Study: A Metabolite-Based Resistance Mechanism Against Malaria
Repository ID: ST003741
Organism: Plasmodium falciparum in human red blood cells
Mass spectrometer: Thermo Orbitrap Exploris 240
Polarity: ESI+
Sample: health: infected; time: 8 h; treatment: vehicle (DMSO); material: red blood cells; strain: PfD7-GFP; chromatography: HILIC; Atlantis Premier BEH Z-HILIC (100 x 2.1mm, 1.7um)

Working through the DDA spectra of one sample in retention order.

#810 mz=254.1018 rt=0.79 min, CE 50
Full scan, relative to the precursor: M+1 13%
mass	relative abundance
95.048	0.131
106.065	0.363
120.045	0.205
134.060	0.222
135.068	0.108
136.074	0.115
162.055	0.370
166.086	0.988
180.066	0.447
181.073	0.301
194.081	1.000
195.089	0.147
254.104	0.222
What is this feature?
Ion formula C12H16NO5+; adduct and structure open.
Fragment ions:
- 106.065 C7H8N+
- 120.045 C7H6NO+
- 134.060 C8H8NO+
- 135.068 C8H9NO+•
- 162.055 C9H8NO2+
- 166.086 C9H12NO2+
- 180.066 C9H10NO3+
- 181.073 C9H11NO3+•
- 194.081 C10H12NO3+
- 195.089 C10H13NO3+•
- 254.104 precursor

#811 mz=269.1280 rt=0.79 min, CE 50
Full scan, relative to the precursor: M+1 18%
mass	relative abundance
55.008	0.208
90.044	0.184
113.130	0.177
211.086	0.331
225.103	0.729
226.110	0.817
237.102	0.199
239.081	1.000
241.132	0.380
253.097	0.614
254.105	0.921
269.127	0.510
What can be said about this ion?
Ion formula C16H17N2O2+; adduct and structure open.
Fragment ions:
- 211.086 C13H11N2O+
- 226.110 C14H14N2O+•
- 237.102 C15H13N2O+
- 239.081 C14H11N2O2+
- 253.097 C15H13N2O2+
- 254.105 C15H14N2O2+•
- 269.127 precursor

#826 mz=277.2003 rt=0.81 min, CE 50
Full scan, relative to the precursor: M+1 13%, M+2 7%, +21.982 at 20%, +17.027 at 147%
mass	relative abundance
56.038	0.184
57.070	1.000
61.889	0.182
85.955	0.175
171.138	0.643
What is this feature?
Ion formula C14H29O5+; adduct and structure open.
Possible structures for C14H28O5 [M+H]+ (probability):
- 2-[2-(2-hydroxyethoxy)ethoxy]ethyl 2-ethylhexanoate, CCCCC(CC)C(=O)OCCOCCOCCO, p=0.28
- 2-[2-(2-hydroxyethoxy)ethoxy]ethyl octanoate, CCCCCCCC(=O)OCCOCCOCCO, p=0.07
- 2-[2-(2-hydroxyethoxy)ethoxy]ethyl 6-methylheptanoate, CC(C)CCCCC(=O)OCCOCCOCCO, p=0.06
- other, p=0.59
Fragment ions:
- 57.070 C4H9+
- 171.138 C10H19O2+

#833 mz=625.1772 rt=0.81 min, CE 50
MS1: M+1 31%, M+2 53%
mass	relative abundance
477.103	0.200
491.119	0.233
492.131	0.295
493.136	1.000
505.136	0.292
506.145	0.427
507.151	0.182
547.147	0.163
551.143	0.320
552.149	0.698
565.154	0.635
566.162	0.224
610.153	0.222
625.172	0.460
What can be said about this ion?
No confident match or formula.

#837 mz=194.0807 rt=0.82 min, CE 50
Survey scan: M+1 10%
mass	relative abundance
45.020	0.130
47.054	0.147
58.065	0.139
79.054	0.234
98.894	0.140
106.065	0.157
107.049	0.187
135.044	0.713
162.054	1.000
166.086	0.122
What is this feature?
Ion formula C10H12NO3+; adduct and structure open.
Fragment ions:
- 58.065 C3H8N+
- 79.054 C6H7+
- 106.065 C7H8N+
- 107.049 C7H7O+
- 135.044 C8H7O2+
- 162.054 C9H8NO2+
- 166.086 C9H12NO2+

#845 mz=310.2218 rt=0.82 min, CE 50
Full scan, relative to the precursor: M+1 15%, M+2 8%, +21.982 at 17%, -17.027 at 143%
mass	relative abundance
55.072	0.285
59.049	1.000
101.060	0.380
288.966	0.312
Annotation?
Ion formula C14H32NO6+; adduct and structure open.
Fragment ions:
- 59.049 C3H7O+
- 101.060 C5H9O2+

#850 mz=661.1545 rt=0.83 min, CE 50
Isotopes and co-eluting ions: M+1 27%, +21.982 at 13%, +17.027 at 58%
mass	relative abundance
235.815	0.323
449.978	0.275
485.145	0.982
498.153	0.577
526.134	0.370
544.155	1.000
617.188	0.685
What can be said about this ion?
Not annotated.

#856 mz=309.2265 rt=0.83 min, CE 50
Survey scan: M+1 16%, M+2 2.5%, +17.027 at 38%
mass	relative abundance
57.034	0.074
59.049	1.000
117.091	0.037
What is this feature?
C15H33O6+; most likely C15H32O6 as [M+H]+. No structure assigned.
Possible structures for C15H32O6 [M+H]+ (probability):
- PPG (5), CC(O)COC(C)COC(C)COC(C)COC(C)CO, p=0.28
- CC(O)COCC(C)OC(C)COCC(C)OC(C)CO, p=0.08
- CC(O)COC(C)COCC(C)OCC(C)OCC(C)O, p=0.04
- OCCCOCCCOCCCOCCCOCCCO, p=0.03
- other, p=0.57
Fragment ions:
- 57.034 C3H5O+
- 59.049 C3H7O+

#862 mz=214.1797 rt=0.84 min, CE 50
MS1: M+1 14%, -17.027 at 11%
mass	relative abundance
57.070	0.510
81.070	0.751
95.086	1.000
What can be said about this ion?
Ion formula C12H24NO2+; adduct and structure open.
Fragment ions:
- 57.070 C4H9+
- 81.070 C6H9+
- 95.086 C7H11+

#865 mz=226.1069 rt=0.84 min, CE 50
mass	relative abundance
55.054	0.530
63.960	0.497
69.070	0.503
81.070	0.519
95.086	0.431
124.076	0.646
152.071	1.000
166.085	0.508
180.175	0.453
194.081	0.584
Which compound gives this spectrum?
Ion formula C11H16NO4+; adduct and structure open.
Possible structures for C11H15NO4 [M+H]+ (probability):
- methyl 3-(2,5-dioxo-3-propan-2-ylpyrrol-1-yl)propanoate, COC(=O)CCN1C(=O)C=C(C(C)C)C1=O, p=0.19
- other, p=0.81
Fragment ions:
- 55.054 C4H7+
- 69.070 C5H9+
- 81.070 C6H9+
- 95.086 C7H11+
- 124.076 C7H10NO+
- 152.071 C8H10NO2+
- 166.085 C9H12NO2+
- 194.081 C10H12NO3+

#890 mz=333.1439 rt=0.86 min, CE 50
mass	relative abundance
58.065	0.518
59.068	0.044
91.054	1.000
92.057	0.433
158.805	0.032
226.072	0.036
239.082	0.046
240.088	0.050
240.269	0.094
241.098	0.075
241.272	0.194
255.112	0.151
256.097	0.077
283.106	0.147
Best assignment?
Ion formula C17H21N2O5+; adduct and structure open. Another ion of the same compound would help confirm this.
Fragment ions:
- 58.065 C3H8N+
- 91.054 C7H7+
- 239.082 C14H11N2O2+
- 241.098 C14H13N2O2+
- 255.112 C15H15N2O2+
- 256.097 C15H14NO3+

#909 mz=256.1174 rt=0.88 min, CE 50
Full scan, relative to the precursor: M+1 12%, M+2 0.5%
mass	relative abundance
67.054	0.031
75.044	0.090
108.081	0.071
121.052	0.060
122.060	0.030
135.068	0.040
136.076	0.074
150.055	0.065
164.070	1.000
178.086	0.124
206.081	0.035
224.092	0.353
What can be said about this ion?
Ion formula C12H18NO5+; adduct and structure open.
Fragment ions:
- 75.044 C3H7O2+
- 108.081 C7H10N+
- 136.076 C8H10NO+
- 150.055 C8H8NO2+
- 164.070 C9H10NO2+
- 178.086 C10H12NO2+
- 224.092 C11H14NO4+

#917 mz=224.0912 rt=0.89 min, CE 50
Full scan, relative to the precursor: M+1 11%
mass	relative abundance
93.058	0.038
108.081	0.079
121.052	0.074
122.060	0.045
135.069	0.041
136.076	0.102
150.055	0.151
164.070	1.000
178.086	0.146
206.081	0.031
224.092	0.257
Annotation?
Ion formula C11H14NO4+; adduct and structure open. Co-elutes with 909, which gives this ion as a fragment: possibly formed in the source.
Fragment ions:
- 108.081 C7H10N+
- 122.060 C7H8NO+
- 136.076 C8H10NO+
- 150.055 C8H8NO2+
- 164.070 C9H10NO2+
- 178.086 C10H12NO2+
- 224.092 precursor

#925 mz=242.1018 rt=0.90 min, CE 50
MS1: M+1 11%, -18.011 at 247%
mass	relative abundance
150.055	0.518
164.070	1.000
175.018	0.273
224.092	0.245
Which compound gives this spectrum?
Ion formula C11H16NO5+; adduct and structure open.
Fragment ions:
- 150.055 C8H8NO2+
- 164.070 C9H10NO2+

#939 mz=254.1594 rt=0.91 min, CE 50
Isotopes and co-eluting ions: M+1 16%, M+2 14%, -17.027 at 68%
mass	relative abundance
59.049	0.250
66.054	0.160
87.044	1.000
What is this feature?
Ion formula C10H24NO6+; adduct and structure open.
Fragment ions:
- 59.049 C3H7O+
- 87.044 C4H7O2+

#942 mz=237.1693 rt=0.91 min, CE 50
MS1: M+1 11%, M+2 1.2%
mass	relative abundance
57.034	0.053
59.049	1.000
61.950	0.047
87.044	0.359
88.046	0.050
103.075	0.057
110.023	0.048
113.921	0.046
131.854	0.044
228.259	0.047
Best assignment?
C11H25O5+; most likely C11H24O5 as [M+H]+. No structure assigned.
Possible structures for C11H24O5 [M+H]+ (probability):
- 1,1-diethoxy-2-[2-(2-methoxyethoxy)ethoxy]ethane, CCOC(COCCOCCOC)OCC, p=0.36
- other, p=0.64
Fragment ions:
- 57.034 C3H5O+
- 59.049 C3H7O+
- 87.044 C4H7O2+
- 103.075 C5H11O2+

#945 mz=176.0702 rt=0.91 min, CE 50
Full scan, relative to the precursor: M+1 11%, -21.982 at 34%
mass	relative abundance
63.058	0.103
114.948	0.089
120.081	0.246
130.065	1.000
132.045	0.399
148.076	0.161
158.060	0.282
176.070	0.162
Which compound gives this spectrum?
C10H10NO2+; most likely C10H9NO2 as [M+H]+. No structure assigned.
Fragment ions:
- 120.081 C8H10N+
- 130.065 C9H8N+
- 132.045 C8H6NO+
- 148.076 C9H10NO+
- 158.060 C10H8NO+
- 176.070 precursor

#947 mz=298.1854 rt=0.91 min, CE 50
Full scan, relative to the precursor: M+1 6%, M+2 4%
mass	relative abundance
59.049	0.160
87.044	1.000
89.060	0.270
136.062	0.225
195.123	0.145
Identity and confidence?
Best ion formula, uncertain: C12H28NO7+.
Fragment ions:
- 59.049 C3H7O+
- 87.044 C4H7O2+
- 89.060 C4H9O2+
- 195.123 C8H19O5+

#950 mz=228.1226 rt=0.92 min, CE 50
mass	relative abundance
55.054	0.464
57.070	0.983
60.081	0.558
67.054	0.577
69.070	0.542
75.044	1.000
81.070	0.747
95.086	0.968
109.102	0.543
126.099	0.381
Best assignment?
Ion formula C11H18NO4+; adduct and structure open.
Fragment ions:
- 55.054 C4H7+
- 57.070 C4H9+
- 67.054 C5H7+
- 69.070 C5H9+
- 75.044 C3H7O2+
- 81.070 C6H9+
- 95.086 C7H11+
- 109.102 C8H13+

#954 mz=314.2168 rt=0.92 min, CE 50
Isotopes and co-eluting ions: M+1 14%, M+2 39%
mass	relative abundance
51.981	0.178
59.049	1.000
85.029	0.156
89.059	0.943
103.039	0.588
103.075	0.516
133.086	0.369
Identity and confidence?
C13H32NO7+; most likely C13H28O7 as [M+NH4]+. No structure assigned. Likely class: Organooxygen compounds.
Possible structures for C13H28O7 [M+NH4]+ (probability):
- hexaethylene glycol monomethyl ether, COCCOCCOCCOCCOCCOCCO, p=0.43
- COCCOCCOCCOCCOCC(OC)OC (in silico), p=0.05
- other, p=0.52
Fragment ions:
- 59.049 C3H7O+
- 85.029 C4H5O2+
- 89.059 C4H9O2+
- 103.039 C4H7O3+
- 103.075 C5H11O2+
- 133.086 C6H13O3+

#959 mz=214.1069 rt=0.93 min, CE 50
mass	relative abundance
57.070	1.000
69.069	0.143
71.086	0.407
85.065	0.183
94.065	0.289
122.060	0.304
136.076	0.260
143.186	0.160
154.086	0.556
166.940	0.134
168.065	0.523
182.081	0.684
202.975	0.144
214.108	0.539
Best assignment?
Ion formula C10H16NO4+; adduct and structure open.
Fragment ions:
- 57.070 C4H9+
- 69.069 C5H9+
- 71.086 C5H11+
- 85.065 C5H9O+
- 94.065 C6H8N+
- 122.060 C7H8NO+
- 136.076 C8H10NO+
- 154.086 C8H12NO2+
- 168.065 C8H10NO3+
- 182.081 C9H12NO3+
- 214.108 precursor

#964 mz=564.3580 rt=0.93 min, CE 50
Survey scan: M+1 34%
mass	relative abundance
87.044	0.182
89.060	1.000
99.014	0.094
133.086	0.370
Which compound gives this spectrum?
[M+NH4]+ of C24H50O13: dodecaethylene glycol, OCCOCCOCCOCCOCCOCCOCCOCCOCCOCCOCCOCCO.
Possible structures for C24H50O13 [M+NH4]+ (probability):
- dodecaethylene glycol, OCCOCCOCCOCCOCCOCCOCCOCCOCCOCCOCCOCCO, p=0.95
- other, p=0.05
Fragment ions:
- 87.044 C4H7O2+
- 89.060 C4H9O2+
- 133.086 C6H13O3+

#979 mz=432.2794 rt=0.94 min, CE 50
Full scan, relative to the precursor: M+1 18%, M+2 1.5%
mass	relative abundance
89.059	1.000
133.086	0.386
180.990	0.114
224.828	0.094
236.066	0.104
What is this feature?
Ion formula C18H42NO10+; adduct and structure open.
Fragment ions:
- 89.059 C4H9O2+
- 133.086 C6H13O3+

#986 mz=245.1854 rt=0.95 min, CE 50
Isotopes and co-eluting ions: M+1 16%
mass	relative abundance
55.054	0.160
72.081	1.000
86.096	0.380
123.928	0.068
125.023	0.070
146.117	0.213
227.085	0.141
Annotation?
C12H25N2O3+; most likely C12H24N2O3 as [M+H]+. No structure assigned.
Fragment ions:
- 55.054 C4H7+
- 72.081 C4H10N+
- 86.096 C5H12N+
- 125.023 C6H5O3+
- 146.117 C7H16NO2+

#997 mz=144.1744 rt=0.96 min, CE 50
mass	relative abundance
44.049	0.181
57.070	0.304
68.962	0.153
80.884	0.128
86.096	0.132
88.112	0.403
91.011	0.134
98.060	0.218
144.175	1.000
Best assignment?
Ion formula C9H22N+; adduct and structure open.
Possible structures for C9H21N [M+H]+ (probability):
- N-butyl-N-methylbutan-1-amine, CCCCN(C)CCCC, p=0.14
- other, p=0.86
Fragment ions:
- 44.049 C2H6N+
- 57.070 C4H9+
- 86.096 C5H12N+
- 88.112 C5H14N+
- 144.175 precursor

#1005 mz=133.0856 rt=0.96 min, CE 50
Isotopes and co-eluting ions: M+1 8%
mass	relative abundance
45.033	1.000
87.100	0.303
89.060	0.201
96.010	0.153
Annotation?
Ion formula C6H13O3+; adduct and structure open. Possibly formed in the source.
Fragment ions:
- 45.033 C2H5O+
- 89.060 C4H9O2+

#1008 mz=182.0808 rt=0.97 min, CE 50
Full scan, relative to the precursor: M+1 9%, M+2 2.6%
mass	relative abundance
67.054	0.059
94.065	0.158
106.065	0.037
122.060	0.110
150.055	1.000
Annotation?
Ion formula C9H12NO3+; adduct and structure open.
Fragment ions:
- 67.054 C5H7+
- 94.065 C6H8N+
- 122.060 C7H8NO+
- 150.055 C8H8NO2+

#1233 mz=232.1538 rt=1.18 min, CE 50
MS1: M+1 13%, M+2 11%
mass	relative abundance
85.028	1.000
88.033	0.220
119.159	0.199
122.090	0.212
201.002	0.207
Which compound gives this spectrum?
Ion formula C11H22NO4+; adduct and structure open.
Fragment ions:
- 85.028 C4H5O2+

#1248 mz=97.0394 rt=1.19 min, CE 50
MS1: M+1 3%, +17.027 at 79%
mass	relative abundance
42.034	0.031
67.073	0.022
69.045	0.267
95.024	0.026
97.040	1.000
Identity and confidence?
C4H5N2O+; most likely C4H4N2O as [M+H]+. No structure assigned.
Possible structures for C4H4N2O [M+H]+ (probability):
- 1H-imidazole-5-carbaldehyde, O=Cc1cnc[nH]1, p=0.49
- other, p=0.51
Fragment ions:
- 42.034 C2H4N+
- 69.045 C3H5N2+
- 97.040 precursor

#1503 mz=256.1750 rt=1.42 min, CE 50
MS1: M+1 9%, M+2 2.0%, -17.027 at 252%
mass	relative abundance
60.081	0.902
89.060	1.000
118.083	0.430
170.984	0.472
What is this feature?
Ion formula C10H26NO6+; adduct and structure open. Another ion of the same compound would help confirm this.
Fragment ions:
- 89.060 C4H9O2+

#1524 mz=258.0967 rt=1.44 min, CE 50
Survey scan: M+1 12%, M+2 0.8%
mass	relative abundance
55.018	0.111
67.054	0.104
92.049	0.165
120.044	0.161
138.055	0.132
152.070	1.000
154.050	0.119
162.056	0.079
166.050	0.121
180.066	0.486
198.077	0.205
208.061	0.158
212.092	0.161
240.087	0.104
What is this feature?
C11H16NO6+; most likely C11H15NO6 as [M+H]+. No structure assigned.
Possible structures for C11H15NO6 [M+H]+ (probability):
- COC(=O)CCC(C#N)(CCC(=O)O)C(=O)OC (in silico), p=0.09
- COC(=O)C(CC(=O)O)C1N=CCCC1C(=O)O, p=0.05
- COC(=O)C1C(C(=O)O)C2CCC1N2C(=O)OC, p=0.03
- other, p=0.83
Fragment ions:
- 55.018 C3H3O+
- 67.054 C5H7+
- 92.049 C6H6N+
- 120.044 C7H6NO+
- 138.055 C7H8NO2+
- 152.070 C8H10NO2+
- 154.050 C7H8NO3+
- 162.056 C9H8NO2+
- 166.050 C8H8NO3+
- 180.066 C9H10NO3+
- 198.077 C9H12NO4+
- 208.061 C10H10NO4+
- 212.092 C10H14NO4+
- 240.087 C11H14NO5+

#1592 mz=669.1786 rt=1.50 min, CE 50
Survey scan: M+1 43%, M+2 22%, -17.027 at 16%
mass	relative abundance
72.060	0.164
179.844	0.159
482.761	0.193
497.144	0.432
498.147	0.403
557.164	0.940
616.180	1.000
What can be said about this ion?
Unknown.

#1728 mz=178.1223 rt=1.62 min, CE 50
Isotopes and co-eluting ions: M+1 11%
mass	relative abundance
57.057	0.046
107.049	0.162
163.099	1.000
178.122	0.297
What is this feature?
Ion formula C11H16NO+; adduct and structure open.
Fragment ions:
- 107.049 C7H7O+
- 163.099 C10H13NO+•
- 178.122 precursor
